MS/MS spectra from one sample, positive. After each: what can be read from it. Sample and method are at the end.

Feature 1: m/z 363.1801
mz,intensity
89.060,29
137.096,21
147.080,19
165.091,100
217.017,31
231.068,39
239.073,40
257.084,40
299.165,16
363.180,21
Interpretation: Likely formula C20H26O6 ([M+H]+, ion C20H27O6+). Class: Prenol lipids. Estimated probability 0.94. Retention 349 s.
Peak assignments: 89.060: C4H9O2+; 137.096: C9H13O+; 147.080: C10H11O+; 165.091: C10H13O2+ (C10H14O4 lost); 299.165: C19H23O3+ (CH2O2 + H2O lost); 363.180: C20H27O6+ (precursor)

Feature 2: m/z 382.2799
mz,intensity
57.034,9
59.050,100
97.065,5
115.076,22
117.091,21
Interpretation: Likely formula C18H36O7 ([M+NH4]+, ion C18H40NO7+). Class: Organooxygen compounds. Estimated probability 0.97. Retention 334 s.
Peak assignments: 57.034: C3H5O+; 59.050: C3H7O+; 97.065: C6H9O+; 115.076: C6H11O2+; 117.091: C6H13O2+

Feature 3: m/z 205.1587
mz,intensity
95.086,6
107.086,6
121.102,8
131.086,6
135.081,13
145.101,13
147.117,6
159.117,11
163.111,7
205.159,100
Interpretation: Composition C14H21O+; not identified further. Estimated probability 1.00. Retention 348 s.
Peak assignments: 95.086: C7H11+ (C7H10O lost); 107.086: C8H11+ (C6H10O lost); 121.102: C9H13+ (C5H8O lost); 131.086: C10H11+ (C4H10O lost); 135.081: C9H11O+ (C5H10 lost); 145.101: C11H13+ (C3H8O lost); 147.117: C11H15+ (C3H6O lost); 159.117: C12H15+ (C2H6O lost); 163.111: C11H15O+ (C3H6 lost); 205.159: C14H21O+ (precursor)

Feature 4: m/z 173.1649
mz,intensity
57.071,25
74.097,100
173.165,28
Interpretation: Likely formula C9H20N2O ([M+H]+, ion C9H21N2O+). Class: Organic carbonic acids and derivatives. Estimated probability 0.98. Retention 351 s.
Peak assignments: 57.071: C4H9+ (C5H12N2O lost); 74.097: C4H12N+ (C5H9NO lost); 173.165: C9H21N2O+ (precursor)
Ranked candidates for C9H20N2O [M+H]+: N,N'-Dibutylurea, CCCCNC(=O)NCCCC (27%); other (73%)

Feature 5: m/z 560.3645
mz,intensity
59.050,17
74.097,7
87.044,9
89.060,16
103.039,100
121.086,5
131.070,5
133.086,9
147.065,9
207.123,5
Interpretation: Likely formula C25H50O12 ([M+NH4]+, ion C25H54NO12+). Class: Carboxylic acids and derivatives. Estimated probability 0.99. Retention 345 s.
Peak assignments: 59.050: C3H7O+; 87.044: C4H7O2+; 89.060: C4H9O2+; 103.039: C4H7O3+; 121.086: C5H13O3+; 131.070: C6H11O3+; 133.086: C6H13O3+; 147.065: C6H11O4+; 207.123: C9H19O5+
Ranked candidates for C25H50O12 [M+NH4]+: COCCOCCOCCOCCOCCOCCOCCOCCOCCOCC(=O)OC(C)(C)C (50%); other (50%)

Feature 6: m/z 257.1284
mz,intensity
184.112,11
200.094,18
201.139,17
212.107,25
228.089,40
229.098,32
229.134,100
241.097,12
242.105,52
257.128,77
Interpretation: Composition C15H17N2O2+; not identified further. Estimated probability 1.00. Retention 340 s.
Peak assignments: 184.112: C13H14N+ (C2H3NO2 lost); 200.094: C12H12N2O+•; 201.139: C13H17N2+ (C2O2 lost); 212.107: C14H14NO+ (CH3NO lost); 228.089: C13H12N2O2+•; 229.098: C13H13N2O2+ (C2H4 lost); 229.134: C14H17N2O+ (CO lost); 241.097: C14H13N2O2+ (CH4 lost); 242.105: C14H14N2O2+•; 257.128: C15H17N2O2+ (precursor)

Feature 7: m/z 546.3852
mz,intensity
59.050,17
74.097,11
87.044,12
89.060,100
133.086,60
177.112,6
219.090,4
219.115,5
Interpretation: Likely formula C25H52O11 ([M+NH4]+, ion C25H56NO11+). Class: Organooxygen compounds. Estimated probability 0.93. Retention 333 s.
Peak assignments: 59.050: C3H7O+; 87.044: C4H7O2+; 89.060: C4H9O2+; 133.086: C6H13O3+; 177.112: C8H17O4+
Ranked candidates for C25H52O11 [M+NH4]+: CC(CO)OCC(C)OCC(C)OCC(C)OCC(C)OCCOCCOCCOCCOCCO (in silico) (11%); CC(O)COC(C)COC(C)COC(C)COC(C)COCCOCCOCCOCCOCCO (in silico) (5%); other (84%)

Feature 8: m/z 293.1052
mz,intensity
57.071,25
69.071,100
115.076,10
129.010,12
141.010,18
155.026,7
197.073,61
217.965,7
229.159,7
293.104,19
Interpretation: Climbazole, CC(C)(C)C(=O)C(Oc1ccc(Cl)cc1)n1ccnc1 or a close isomer (C15H17ClN2O2, [M+H]+). Estimated probability 1.00. Retention 352 s.
Peak assignments: 57.071: C4H9+; 69.071: C5H9+; 115.076: C6H11O2+ (C9H7ClN2 lost); 129.010: C6H6ClO+ (C9H12N2O lost); 141.010: C7H6ClO+ (C8H12N2O lost); 155.026: C8H8ClO+ (C7H10N2O lost); 197.073: C11H14ClO+ (C4H4N2O lost); 293.104: C15H18ClN2O2+ (precursor)
Ranked candidates for C15H17ClN2O2 [M+H]+: Climbazole, CC(C)(C)C(=O)C(Oc1ccc(Cl)cc1)n1ccnc1 (33%); other (67%)

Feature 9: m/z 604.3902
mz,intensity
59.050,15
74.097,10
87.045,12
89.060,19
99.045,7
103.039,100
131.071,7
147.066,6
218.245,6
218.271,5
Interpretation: Likely formula C27H54O13 ([M+NH4]+, ion C27H58NO13+). Class: Carboxylic acids and derivatives. Estimated probability 0.98. Retention 352 s.
Peak assignments: 59.050: C3H7O+; 87.045: C4H7O2+; 89.060: C4H9O2+; 99.045: C5H7O2+; 103.039: C4H7O3+; 131.071: C6H11O3+; 147.066: C6H11O4+
Ranked candidates for C27H54O13 [M+NH4]+: COCCOCCOCCOCCOCCOCCOCCOCCOCCOCCOCC(=O)OC(C)(C)C (48%); CCCCCOCCOCCOCCOCCOCCOCCOCCOCCOCCOCCOCC(=O)O (13%); CCC(C)COCCOCCOCCOCCOCCOCCOCCOCCOCCOCCOCC(=O)O (7%); CCCCOCCOCCOCCOCCOCCOCCOCCOCCOCCOCCOCC(=O)OC (3%); other (29%)

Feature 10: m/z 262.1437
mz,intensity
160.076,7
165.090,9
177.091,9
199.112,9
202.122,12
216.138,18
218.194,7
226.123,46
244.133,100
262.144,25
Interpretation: Likely formula C15H19NO3 ([M+H]+, ion C15H20NO3+). Estimated probability 0.85. Retention 348 s.
Peak assignments: 160.076: C10H10NO+ (C5H10O2 lost); 165.090: C10H13O2+ (C5H7NO lost); 177.091: C11H13O2+ (C4H7NO lost); 199.112: C14H15O+ (CH5NO2 lost); 202.122: C13H16NO+ (C2H4O2 lost); 216.138: C14H18NO+ (CH2O2 lost); 226.123: C15H16NO+ (2 H2O lost); 244.133: C15H18NO2+ (H2O lost); 262.144: C15H20NO3+ (precursor)

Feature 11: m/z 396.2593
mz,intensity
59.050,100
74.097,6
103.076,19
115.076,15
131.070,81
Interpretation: Likely formula C18H34O8 ([M+NH4]+, ion C18H38NO8+). Estimated probability 0.93. Retention 345 s.
Peak assignments: 59.050: C3H7O+; 103.076: C5H11O2+; 115.076: C6H11O2+; 131.070: C6H11O3+

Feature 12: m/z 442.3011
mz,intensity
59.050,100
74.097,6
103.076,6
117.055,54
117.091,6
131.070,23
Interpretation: Likely formula C20H40O9 ([M+NH4]+, ion C20H44NO9+). Estimated probability 0.96. Retention 349 s.
Peak assignments: 59.050: C3H7O+; 103.076: C5H11O2+; 117.055: C5H9O3+; 117.091: C6H13O2+; 131.070: C6H11O3+

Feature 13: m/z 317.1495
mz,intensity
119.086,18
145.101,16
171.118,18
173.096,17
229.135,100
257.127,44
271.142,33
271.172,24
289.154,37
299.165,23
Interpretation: Composition C17H21N2O4+; not identified further. Estimated probability 0.99. Retention 336 s.
Peak assignments: 119.086: C9H11+ (C8H10N2O4 lost); 145.101: C11H13+ (C6H8N2O4 lost); 171.118: C13H15+ (C4H6N2O4 lost); 173.096: C12H13O+ (C5H8N2O3 lost); 229.135: C14H17N2O+ (C3H4O3 lost)

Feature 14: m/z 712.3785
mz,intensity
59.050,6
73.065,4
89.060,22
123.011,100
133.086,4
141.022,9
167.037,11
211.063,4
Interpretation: Level 4: C40H47F2N7O3 | [M+H]+. Retention 344 s.
Peak assignments: 59.050: C3H7O+; 73.065: C4H9O+

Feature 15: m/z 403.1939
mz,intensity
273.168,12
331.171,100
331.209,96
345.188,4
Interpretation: Unknown. Retention 335 s.

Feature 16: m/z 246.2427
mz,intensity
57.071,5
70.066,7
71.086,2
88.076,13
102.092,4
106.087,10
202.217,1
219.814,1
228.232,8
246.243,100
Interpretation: Composition C14H32NO2+; not identified further. Estimated probability 1.00. Retention 340 s.
Peak assignments: 57.071: C4H9+ (C10H23NO2 lost); 71.086: C5H11+ (C9H21NO2 lost); 202.217: C12H28NO+ (C2H4O lost); 228.232: C14H30NO+ (H2O lost); 246.243: C14H32NO2+ (precursor)

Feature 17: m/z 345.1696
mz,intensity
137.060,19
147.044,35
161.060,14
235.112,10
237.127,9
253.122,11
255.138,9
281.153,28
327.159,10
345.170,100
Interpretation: Composition C20H25O5+; not identified further. Estimated probability 1.00. Retention 348 s.
Peak assignments: 137.060: C8H9O2+; 147.044: C9H7O2+ (C11H18O3 lost); 161.060: C10H9O2+ (C10H16O3 lost); 235.112: C17H15O+ (C3H10O4 lost); 237.127: C17H17O+ (C3H8O4 lost); 253.122: C17H17O2+ (C3H8O3 lost); 255.138: C17H19O2+ (C3H6O3 lost); 281.153: C19H21O2+ (CH2O2 + H2O lost); 327.159: C20H23O4+ (H2O lost); 345.170: C20H25O5+ (precursor)

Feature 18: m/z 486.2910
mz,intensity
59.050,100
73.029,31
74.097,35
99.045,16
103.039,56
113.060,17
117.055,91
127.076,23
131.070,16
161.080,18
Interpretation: Composition C21H44NO11+; not identified further. Class: Carboxylic acids and derivatives. Estimated probability 0.99. Retention 346 s.
Peak assignments: 59.050: C3H7O+; 73.029: C3H5O2+; 99.045: C5H7O2+; 103.039: C4H7O3+; 113.060: C6H9O2+; 117.055: C5H9O3+; 127.076: C7H11O2+; 131.070: C6H11O3+; 161.080: C7H13O4+

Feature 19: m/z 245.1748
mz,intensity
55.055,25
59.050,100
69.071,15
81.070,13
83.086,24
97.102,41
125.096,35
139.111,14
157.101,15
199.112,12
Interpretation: Composition C13H25O4+; not identified further. Estimated probability 1.00. Retention 347 s.
Peak assignments: 55.055: C4H7+ (C9H18O4 lost); 59.050: C3H7O+ (C10H18O3 lost); 69.071: C5H9+ (C8H16O4 lost); 81.070: C6H9+ (C7H16O4 lost); 83.086: C6H11+ (C7H14O4 lost); 97.102: C7H13+ (C6H12O4 lost); 125.096: C8H13O+ (C5H12O3 lost); 139.111: C9H15O+ (C4H10O3 lost); 157.101: C12H13+ (CH12O4 lost)

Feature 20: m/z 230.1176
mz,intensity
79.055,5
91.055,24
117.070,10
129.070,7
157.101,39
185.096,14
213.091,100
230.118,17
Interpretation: Composition C14H16NO2+; not identified further. Estimated probability 0.99. Retention 349 s.
Peak assignments: 79.055: C6H7+ (C8H9NO2 lost); 91.055: C7H7+ (C7H9NO2 lost); 117.070: C9H9+ (C5H7NO2 lost); 129.070: C10H9+ (C4H7NO2 lost); 157.101: C12H13+ (C2H3NO2 lost); 185.096: C13H13O+ (CH3NO lost); 213.091: C14H13O2+ (NH3 lost); 230.118: C14H16NO2+ (precursor)

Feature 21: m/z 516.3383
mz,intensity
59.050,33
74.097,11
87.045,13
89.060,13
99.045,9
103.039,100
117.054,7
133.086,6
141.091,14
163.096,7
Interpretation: Likely formula C23H46O11 ([M+NH4]+, ion C23H50NO11+). Class: Carboxylic acids and derivatives. Estimated probability 0.96. Retention 335 s.
Peak assignments: 59.050: C3H7O+; 87.045: C4H7O2+; 89.060: C4H9O2+; 99.045: C5H7O2+; 103.039: C4H7O3+; 117.054: C5H9O3+; 133.086: C6H13O3+; 141.091: C8H13O2+; 163.096: C7H15O4+
Ranked candidates for C23H46O11 [M+NH4]+: COCCOCCOCCOCCOCCOCCOCCOCCOCC(=O)OC(C)(C)C (48%); CCC(C)COCCOCCOCCOCCOCCOCCOCCOCCOCC(=O)O (3%); CCCCCOCCOCCOCCOCCOCCOCCOCCOCCOCC(=O)O (3%); other (46%)

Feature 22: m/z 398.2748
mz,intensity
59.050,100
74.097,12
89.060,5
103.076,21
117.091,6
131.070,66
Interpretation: Likely formula C18H36O8 ([M+NH4]+, ion C18H40NO8+). Class: Organooxygen compounds. Estimated probability 0.97. Retention 344 s.
Peak assignments: 59.050: C3H7O+; 89.060: C4H9O2+; 103.076: C5H11O2+; 117.091: C6H13O2+; 131.070: C6H11O3+
Ranked candidates for C18H36O8 [M+NH4]+: CC(O)COC(C)COC(C)COC(C)COC(C)COC(C)C(=O)O (in silico) (20%); CC(O)COC(C)COC(C)COC(C)C(=O)OC(C)COC(C)CO (3%); other (77%)

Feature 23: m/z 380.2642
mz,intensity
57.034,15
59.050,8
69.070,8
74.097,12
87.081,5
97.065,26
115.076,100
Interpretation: Likely formula C18H34O7 ([M+NH4]+, ion C18H38NO7+). Class: Organooxygen compounds. Estimated probability 0.96. Retention 351 s.
Peak assignments: 57.034: C3H5O+; 59.050: C3H7O+; 69.070: C5H9+; 87.081: C5H11O+; 97.065: C6H9O+; 115.076: C6H11O2+

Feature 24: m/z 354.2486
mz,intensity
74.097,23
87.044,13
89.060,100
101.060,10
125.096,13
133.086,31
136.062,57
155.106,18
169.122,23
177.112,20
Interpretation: Composition C16H36NO7+; not identified further. Estimated probability 0.94. Retention 333 s.
Peak assignments: 87.044: C4H7O2+; 89.060: C4H9O2+; 101.060: C5H9O2+; 125.096: C8H13O+; 133.086: C6H13O3+; 155.106: C9H15O2+ (C7H21NO5 lost); 169.122: C10H17O2+ (C6H19NO5 lost); 177.112: C8H17O4+ (C8H19NO3 lost)

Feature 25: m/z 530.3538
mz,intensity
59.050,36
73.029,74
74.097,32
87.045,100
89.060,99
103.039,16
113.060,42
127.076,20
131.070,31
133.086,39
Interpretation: Composition C24H52NO11+; not identified further. Estimated probability 0.95. Retention 333 s.
Peak assignments: 59.050: C3H7O+; 73.029: C3H5O2+; 87.045: C4H7O2+; 89.060: C4H9O2+; 103.039: C4H7O3+; 113.060: C6H9O2+; 127.076: C7H11O2+; 131.070: C6H11O3+; 133.086: C6H13O3+

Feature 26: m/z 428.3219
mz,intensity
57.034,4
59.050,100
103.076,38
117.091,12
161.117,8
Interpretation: Likely formula C20H42O8 ([M+NH4]+, ion C20H46NO8+). Class: Organooxygen compounds. Estimated probability 0.98. Retention 338 s.
Peak assignments: 57.034: C3H5O+; 59.050: C3H7O+; 103.076: C5H11O2+; 117.091: C6H13O2+; 161.117: C8H17O3+
Ranked candidates for C20H42O8 [M+NH4]+: CC(O)COC(C)COC(C)COC(C)COC(C)COC(C)COCCO (in silico) (13%); CC(CO)OCC(C)OCC(C)OCC(C)OCC(C)OCC(C)OCCO (in silico) (4%); other (83%)

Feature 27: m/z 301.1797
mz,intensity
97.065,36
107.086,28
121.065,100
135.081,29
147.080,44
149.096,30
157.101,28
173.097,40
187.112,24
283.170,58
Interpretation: Level 3: related to the [M+H]+ ion of 11-Ketotestosterone, CC12CCC(=O)C=C1CCC1C2C(=O)CC2(C)C(O)CCC12, with -H2 (-2.0157 Da). Ion C19H25O3+, neutral C19H24O3. The scaffold is a hypothesis. Retention 349 s.
Peak assignments: 97.065: C6H9O+; 107.086: C8H11+ (C11H14O3 lost); 121.065: C8H9O+ (C11H16O2 lost); 135.081: C9H11O+ (C10H14O2 lost); 147.080: C10H11O+ (C9H14O2 lost); 149.096: C10H13O+ (C9H12O2 lost); 157.101: C12H13+ (C7H12O3 lost); 173.097: C12H13O+ (C7H12O2 lost); 187.112: C13H15O+ (C6H10O2 lost)

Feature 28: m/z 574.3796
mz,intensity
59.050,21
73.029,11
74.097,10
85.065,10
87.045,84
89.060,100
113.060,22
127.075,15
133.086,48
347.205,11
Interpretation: Likely formula C26H52O12 ([M+NH4]+, ion C26H56NO12+). Estimated probability 0.97. Retention 343 s.
Peak assignments: 59.050: C3H7O+; 73.029: C3H5O2+; 85.065: C5H9O+; 87.045: C4H7O2+; 89.060: C4H9O2+; 113.060: C6H9O2+; 127.075: C7H11O2+; 133.086: C6H13O3+

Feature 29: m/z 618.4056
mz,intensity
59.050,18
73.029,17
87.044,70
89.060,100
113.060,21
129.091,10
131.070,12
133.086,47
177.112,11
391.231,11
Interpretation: Likely formula C28H56O13 ([M+NH4]+, ion C28H60NO13+). Estimated probability 0.94. Retention 349 s.
Peak assignments: 59.050: C3H7O+; 73.029: C3H5O2+; 87.044: C4H7O2+; 89.060: C4H9O2+; 113.060: C6H9O2+; 129.091: C7H13O2+; 131.070: C6H11O3+; 133.086: C6H13O3+; 177.112: C8H17O4+

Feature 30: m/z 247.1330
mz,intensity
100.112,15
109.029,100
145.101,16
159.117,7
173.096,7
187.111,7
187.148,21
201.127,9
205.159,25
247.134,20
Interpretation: Composition C15H19O3+; not identified further. Estimated probability 1.00. Retention 353 s.
Peak assignments: 109.029: C6H5O2+ (C9H14O lost); 145.101: C11H13+ (C4H6O3 lost); 159.117: C12H15+ (C3H4O3 lost); 173.096: C12H13O+ (C3H6O2 lost); 201.127: C14H17O+ (CH2O2 lost); 247.134: C15H19O3+ (precursor)

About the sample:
Source given for the study: environmental samples
Acquired on: Q Exactive HF
Preparation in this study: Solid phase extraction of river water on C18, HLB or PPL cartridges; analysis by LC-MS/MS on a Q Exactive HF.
Extract: PPL solid phase extraction
Material: river water dissolved organic matter
Dataset: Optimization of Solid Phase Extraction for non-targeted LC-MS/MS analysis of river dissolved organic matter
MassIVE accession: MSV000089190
